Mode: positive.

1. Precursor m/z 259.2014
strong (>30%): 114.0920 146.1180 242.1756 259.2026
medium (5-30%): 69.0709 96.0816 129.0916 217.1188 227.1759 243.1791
Assigned ions: 242.1756 C13H24NO3+, 146.1180 C7H16NO2+, 129.0916 C7H13O2+, 114.0920 C6H12NO+. Ion C13H27N2O3+, likely [M+H]+ of C13H26N2O3; structure open. Likely class: Fatty Acyls. Confidence 0.97. tR 3.6 min.
Possible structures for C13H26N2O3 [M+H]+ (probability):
- methyl 6-(6-aminohexanoylamino)hexanoate, COC(=O)CCCCCNC(=O)CCCCCN (in silico) (0.14)
- other (0.86)

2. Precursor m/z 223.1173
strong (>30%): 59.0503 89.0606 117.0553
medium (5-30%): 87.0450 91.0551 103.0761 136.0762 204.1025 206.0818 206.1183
Assigned ions: 117.0553 C5H9O3+, 89.0606 C4H9O2+, 87.0450 C4H7O2+, 59.0503 C3H7O+. Ion C9H19O6+, likely [M+H]+ of C9H18O6; structure open. Confidence 1.00. tR 3.6 min.

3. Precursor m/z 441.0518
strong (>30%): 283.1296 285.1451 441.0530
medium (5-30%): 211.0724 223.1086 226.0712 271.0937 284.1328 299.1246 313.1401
Not annotated. tR 3.6 min.

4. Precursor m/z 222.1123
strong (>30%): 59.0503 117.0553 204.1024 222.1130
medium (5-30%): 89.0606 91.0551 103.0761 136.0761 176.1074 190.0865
Ion C12H16NO3+, likely [M+H]+ of C12H15NO3; structure open. Confidence 0.90. tR 3.6 min.

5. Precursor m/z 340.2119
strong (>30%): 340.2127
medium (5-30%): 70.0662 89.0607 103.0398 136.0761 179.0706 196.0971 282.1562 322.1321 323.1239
Peaks explained: 136.0761 C8H10NO+, 103.0398 C4H7O3+. Ion formula C18H30NO5+; adduct and structure open. Confidence 0.91. tR 3.6 min.

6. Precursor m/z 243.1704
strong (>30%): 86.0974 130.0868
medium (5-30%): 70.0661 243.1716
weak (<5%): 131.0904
Peaks explained: 130.0868 C6H12NO2+, 86.0974 C5H12N+, 70.0661 C4H8N+. Ion C12H23N2O3+, likely [M+H]+ of C12H22N2O3; structure open. Likely class: Carboxylic acids and derivatives. Confidence 0.98. tR 3.7 min.

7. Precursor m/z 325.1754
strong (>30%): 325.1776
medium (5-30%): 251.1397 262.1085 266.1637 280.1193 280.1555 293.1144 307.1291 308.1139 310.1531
Fragments: 280.1555 C15H22NO4+, 280.1193 C14H18NO5+, 262.1085 C14H16NO4+, 251.1397 C13H19N2O3+. Best ion formula, uncertain: C16H25N2O5+. Confidence 0.69. tR 3.7 min.

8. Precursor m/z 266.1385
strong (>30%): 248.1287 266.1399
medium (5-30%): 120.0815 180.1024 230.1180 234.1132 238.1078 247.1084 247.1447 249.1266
Main product ions: 248.1287 C14H18NO3+, 234.1132 C13H16NO3+, 230.1180 C14H16NO2+. Ion formula C14H20NO4+; adduct and structure open. Confidence 1.00. tR 3.8 min.

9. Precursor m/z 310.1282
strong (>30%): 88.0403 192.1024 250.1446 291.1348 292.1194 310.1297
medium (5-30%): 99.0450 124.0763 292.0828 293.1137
Fragments: 292.1194 C15H18NO5+, 192.1024 C11H14NO2+, 99.0450 C5H7O2+, 88.0403 C3H6NO2+. Ion C15H20NO6+, likely [M+H]+ of C15H19NO6; structure open. Confidence 0.93. tR 3.8 min.

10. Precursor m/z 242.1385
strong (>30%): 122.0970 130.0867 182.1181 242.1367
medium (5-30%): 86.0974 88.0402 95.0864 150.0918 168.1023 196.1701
Unassigned. tR 3.8 min.

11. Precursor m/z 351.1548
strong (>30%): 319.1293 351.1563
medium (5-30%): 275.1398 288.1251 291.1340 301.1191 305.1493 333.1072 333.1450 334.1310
Peaks explained: 334.1310 C17H20NO6+, 333.1450 C17H21N2O5+, 319.1293 C16H19N2O5+, 275.1398 C15H19N2O3+. Ion formula C17H23N2O6+; adduct and structure open. Confidence 0.97. tR 3.8 min.

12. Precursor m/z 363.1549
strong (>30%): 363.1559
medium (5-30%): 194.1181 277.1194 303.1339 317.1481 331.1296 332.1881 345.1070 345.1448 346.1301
Peaks explained: 346.1301 C18H20NO6+, 345.1448 C18H21N2O5+, 331.1296 C17H19N2O5+, 277.1194 C14H17N2O4+, 194.1181 C11H16NO2+. Best ion formula, uncertain: C18H23N2O6+. Confidence 0.84. tR 3.9 min.

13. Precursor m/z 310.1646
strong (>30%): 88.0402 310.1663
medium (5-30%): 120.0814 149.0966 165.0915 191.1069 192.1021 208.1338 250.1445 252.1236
Peaks explained: 252.1236 C13H18NO4+, 250.1445 C14H20NO3+, 88.0402 C3H6NO2+. Ion formula C16H24NO5+; adduct and structure open. Confidence 1.00. tR 3.9 min.

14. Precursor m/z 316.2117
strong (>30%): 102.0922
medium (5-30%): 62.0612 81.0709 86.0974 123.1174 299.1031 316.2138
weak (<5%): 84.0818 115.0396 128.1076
Assigned ions: 123.1174 C9H15+, 115.0396 C5H7O3+, 102.0922 C5H12NO+, 86.0974 C5H12N+, 81.0709 C6H9+, 62.0612 C2H8NO+. Ion C16H30NO5+, likely [M+H]+ of C16H29NO5; structure open. Likely class: Fatty Acyls. Confidence 0.95. tR 3.9 min.
Possible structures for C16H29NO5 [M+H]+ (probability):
- COC(=O)CCC(=O)OCCN1C(C)(C)CC(O)CC1(C)C (0.10)
- CC1(C)CC(OC(=O)CCCC(=O)O)CC(C)(C)N1CCO (in silico) (0.04)
- COC(=O)CCC(=O)OC1CC(C)(C)N(CCO)C(C)(C)C1 (in silico) (0.04)
- other (0.82)

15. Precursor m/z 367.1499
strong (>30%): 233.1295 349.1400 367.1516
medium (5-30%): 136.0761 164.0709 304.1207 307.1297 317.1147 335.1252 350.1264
Peaks explained: 349.1400 C17H21N2O6+, 233.1295 C13H17N2O2+. Ion C17H23N2O7+, likely [M+H]+ of C17H22N2O7; structure open. Confidence 0.87. tR 3.9 min.

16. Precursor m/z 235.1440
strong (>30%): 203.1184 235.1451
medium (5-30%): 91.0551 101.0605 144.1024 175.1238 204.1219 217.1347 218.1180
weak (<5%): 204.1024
Peaks explained: 203.1184 C12H15N2O+, 91.0551 C7H7+. Ion C13H19N2O2+, likely [M+H]+ of C13H18N2O2; structure open. Confidence 0.72. tR 3.9 min.

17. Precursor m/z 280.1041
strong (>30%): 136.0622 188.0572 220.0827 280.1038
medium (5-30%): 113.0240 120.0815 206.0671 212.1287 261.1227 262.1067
Main product ions: 188.0572 C8H6N5O+, 136.0622 C5H6N5+, 113.0240 C5H5O3+. Ion C11H14N5O4+, likely [M+H]+ of C11H13N5O4; structure open. Likely class: Carboxylic acids and derivatives. Confidence 0.93. tR 4.0 min.
Possible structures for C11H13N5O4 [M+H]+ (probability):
- COC(=O)CC(Nc1ncnc2nc[nH]c12)C(=O)OC (in silico) (0.17)
- other (0.83)

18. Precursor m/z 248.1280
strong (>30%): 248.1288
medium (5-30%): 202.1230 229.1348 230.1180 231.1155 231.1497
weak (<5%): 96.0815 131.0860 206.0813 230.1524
Main product ions: 230.1180 C14H16NO2+, 206.0813 C11H12NO3+, 202.1230 C13H16NO+, 96.0815 C6H10N+. Ion formula C14H18NO3+; adduct and structure open. May be an in-source fragment. Confidence 0.99. tR 4.1 min.

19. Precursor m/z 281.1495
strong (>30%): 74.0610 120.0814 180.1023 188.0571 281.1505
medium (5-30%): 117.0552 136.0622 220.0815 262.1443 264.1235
Ion C14H21N2O4+, likely [M+H]+ of C14H20N2O4; structure open. Likely class: Carboxylic acids and derivatives. Confidence 0.98. tR 4.1 min.

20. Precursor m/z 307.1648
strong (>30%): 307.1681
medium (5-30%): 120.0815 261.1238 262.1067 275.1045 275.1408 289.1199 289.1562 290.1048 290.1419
Assigned ions: 289.1562 C16H21N2O3+, 275.1408 C15H19N2O3+, 261.1238 C14H17N2O3+. Ion formula C16H23N2O4+; adduct and structure open. Confidence 0.97. tR 4.1 min.

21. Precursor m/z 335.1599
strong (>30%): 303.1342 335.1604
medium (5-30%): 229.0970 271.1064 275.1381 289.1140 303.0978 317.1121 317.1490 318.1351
Assigned ions: 318.1351 C17H20NO5+, 303.1342 C16H19N2O4+. Ion formula C17H23N2O5+; adduct and structure open. Confidence 0.90. tR 4.2 min.

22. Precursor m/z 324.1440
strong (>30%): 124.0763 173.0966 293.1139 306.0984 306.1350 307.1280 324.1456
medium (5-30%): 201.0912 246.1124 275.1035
Main product ions: 306.1350 C16H20NO5+, 173.0966 C12H13O+. Ion formula C16H22NO6+; adduct and structure open. Confidence 0.98. tR 4.2 min.

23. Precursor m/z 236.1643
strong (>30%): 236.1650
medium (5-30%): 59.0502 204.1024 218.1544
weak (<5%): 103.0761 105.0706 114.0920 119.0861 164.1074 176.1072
Ion formula C14H22NO2+; adduct and structure open. Confidence 0.99. tR 4.2 min.

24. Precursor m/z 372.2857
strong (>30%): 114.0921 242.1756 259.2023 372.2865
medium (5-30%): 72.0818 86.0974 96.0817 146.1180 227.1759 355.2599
Peaks explained: 259.2023 C13H27N2O3+, 242.1756 C13H24NO3+, 146.1180 C7H16NO2+, 114.0921 C6H12NO+. Ion C19H38N3O4+, likely [M+H]+ of C19H37N3O4; structure open. Confidence 0.99. tR 4.2 min.

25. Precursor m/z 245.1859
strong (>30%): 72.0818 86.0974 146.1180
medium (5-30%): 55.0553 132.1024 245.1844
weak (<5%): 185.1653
Fragments: 146.1180 C7H16NO2+, 132.1024 C6H14NO2+, 86.0974 C5H12N+, 72.0818 C4H10N+, 55.0553 C4H7+. Ion C12H25N2O3+, likely [M+H]+ of C12H24N2O3; structure open. Likely class: Carboxylic acids and derivatives. Confidence 1.00. tR 4.2 min.

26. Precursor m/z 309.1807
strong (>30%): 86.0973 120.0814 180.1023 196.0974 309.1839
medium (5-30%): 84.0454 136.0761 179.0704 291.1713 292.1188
Fragments: 196.0974 C10H14NO3+, 180.1023 C10H14NO2+, 120.0814 C8H10N+, 86.0973 C5H12N+. Ion C16H25N2O4+, likely [M+H]+ of C16H24N2O4; structure open. Likely class: Carboxylic acids and derivatives. Confidence 0.96. tR 4.2 min.

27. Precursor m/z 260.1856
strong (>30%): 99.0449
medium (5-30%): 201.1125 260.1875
Main product ions: 201.1125 C10H17O4+, 99.0449 C5H7O2+. Ion formula C13H26NO4+; adduct and structure open. Confidence 1.00. tR 4.3 min.
Possible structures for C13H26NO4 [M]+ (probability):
- [4-carboxy-3-(3-methylbutanoyloxy)butyl]-trimethylazanium, CC(C)CC(=O)OC(CC[N+](C)(C)C)CC(=O)O (0.09)
- (4-carboxy-3-pentanoyloxybutyl)-trimethylazanium, CCCCC(=O)OC(CC[N+](C)(C)C)CC(=O)O (0.05)
- other (0.86)

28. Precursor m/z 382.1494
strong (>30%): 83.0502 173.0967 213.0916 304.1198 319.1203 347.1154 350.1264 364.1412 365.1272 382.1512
Fragments: 364.1412 C18H22NO7+, 319.1203 C17H19O6+. Ion formula C18H24NO8+; adduct and structure open. Confidence 1.00. tR 4.3 min.

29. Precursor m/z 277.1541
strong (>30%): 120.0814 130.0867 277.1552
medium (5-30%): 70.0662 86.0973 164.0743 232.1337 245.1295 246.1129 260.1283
Assigned ions: 246.1129 C14H16NO3+, 232.1337 C14H18NO2+, 130.0867 C6H12NO2+, 120.0814 C8H10N+, 86.0973 C5H12N+, 70.0662 C4H8N+. Ion C15H21N2O3+, likely [M+H]+ of C15H20N2O3; structure open. Likely class: Carboxylic acids and derivatives. Confidence 0.96. tR 4.3 min.

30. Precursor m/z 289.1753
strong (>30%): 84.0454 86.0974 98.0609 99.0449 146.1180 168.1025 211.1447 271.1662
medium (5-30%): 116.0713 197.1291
Peaks explained: 271.1662 C13H23N2O4+, 211.1447 C11H19N2O2+, 146.1180 C7H16NO2+, 99.0449 C5H7O2+, 98.0609 C5H8NO+, 86.0974 C5H12N+. Ion C13H25N2O5+, likely [M+H]+ of C13H24N2O5; structure open. Likely class: Carboxylic acids and derivatives. Confidence 0.94. tR 4.4 min.

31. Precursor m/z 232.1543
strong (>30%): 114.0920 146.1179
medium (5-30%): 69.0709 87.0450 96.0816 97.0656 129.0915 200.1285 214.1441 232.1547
Peaks explained: 146.1179 C7H16NO2+, 114.0920 C6H12NO+, 69.0709 C5H9+. Ion formula C11H22NO4+; adduct and structure open. Likely class: Fatty Acyls. Confidence 1.00. tR 4.4 min.

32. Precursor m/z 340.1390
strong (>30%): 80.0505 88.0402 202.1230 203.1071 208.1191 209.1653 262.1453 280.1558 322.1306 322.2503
Assigned ions: 322.1306 C16H20NO6+, 262.1453 C15H20NO3+, 208.1191 C8H18NO5+, 203.1071 C13H15O2+, 202.1230 C13H16NO+, 88.0402 C3H6NO2+. Ion C16H22NO7+, likely [M+H]+ of C16H21NO7; structure open. Confidence 0.90. tR 4.5 min.

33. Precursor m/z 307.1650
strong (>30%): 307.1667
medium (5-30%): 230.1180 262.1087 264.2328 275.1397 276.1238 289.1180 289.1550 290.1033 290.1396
Fragment formulas: 290.1396 C16H20NO4+, 289.1550 C16H21N2O3+, 276.1238 C15H18NO4+, 275.1397 C15H19N2O3+. Ion formula C16H23N2O4+; adduct and structure open. Confidence 0.97. tR 4.5 min.

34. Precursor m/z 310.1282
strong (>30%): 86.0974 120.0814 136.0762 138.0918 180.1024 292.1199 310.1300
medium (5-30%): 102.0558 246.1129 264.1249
Assigned ions: 292.1199 C15H18NO5+, 180.1024 C10H14NO2+, 138.0918 C8H12NO+, 136.0762 C8H10NO+, 120.0814 C8H10N+, 86.0974 C5H12N+. Ion C15H20NO6+, likely [M+H]+ of C15H19NO6; structure open. Confidence 0.95. tR 4.5 min.

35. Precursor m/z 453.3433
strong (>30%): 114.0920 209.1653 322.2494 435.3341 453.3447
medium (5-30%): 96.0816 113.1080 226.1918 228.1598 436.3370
Fragments: 435.3341 C24H43N4O3+, 322.2494 C18H32N3O2+, 209.1653 C12H21N2O+, 114.0920 C6H12NO+. Ion formula C24H45N4O4+; adduct and structure open. Likely class: Lactams. Confidence 0.99. tR 4.5 min.

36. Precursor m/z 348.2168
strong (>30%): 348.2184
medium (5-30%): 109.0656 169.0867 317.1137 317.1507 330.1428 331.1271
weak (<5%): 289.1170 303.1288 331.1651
Fragments: 169.0867 C9H13O3+, 109.0656 C7H9O+. Ion formula C20H30NO4+; adduct and structure open. Confidence 0.99. tR 4.5 min.

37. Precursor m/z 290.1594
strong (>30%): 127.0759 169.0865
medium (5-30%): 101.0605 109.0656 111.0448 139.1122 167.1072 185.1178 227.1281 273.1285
Peaks explained: 227.1281 C12H19O4+, 169.0865 C9H13O3+, 127.0759 C7H11O2+. Ion C13H24NO6+, likely [M+NH4]+ of C13H20O6; structure open. Confidence 0.91. tR 4.5 min.
Possible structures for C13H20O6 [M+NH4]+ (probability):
- 6,8-dioxotridecanedioic acid, O=C(O)CCCCC(=O)CC(=O)CCCCC(=O)O (0.05)
- CCC1CC(=O)OC(C)CC(=O)OC(C)CC(=O)O1 (0.03)
- CC(C)(CC(=O)CC(=O)CC(C)(C)C(=O)O)C(=O)O (in silico) (0.03)
- other (0.89)

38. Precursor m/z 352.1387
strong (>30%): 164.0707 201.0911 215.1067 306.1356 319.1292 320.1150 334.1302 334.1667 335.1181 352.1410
Fragment formulas: 334.1302 C17H20NO6+, 320.1150 C16H18NO6+. Ion formula C17H22NO7+; adduct and structure open. Confidence 0.97. tR 4.6 min.

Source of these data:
Listed for the study as a whole: Synechococcus, environmental samples
Mass spectrometer: Q Exactive
Method: Pos mode, MS2
Material: marine DOM
Project: Dissolved organic matter and algal extract Interlab Study 2021
Tags: Marine water, Phytoplankton
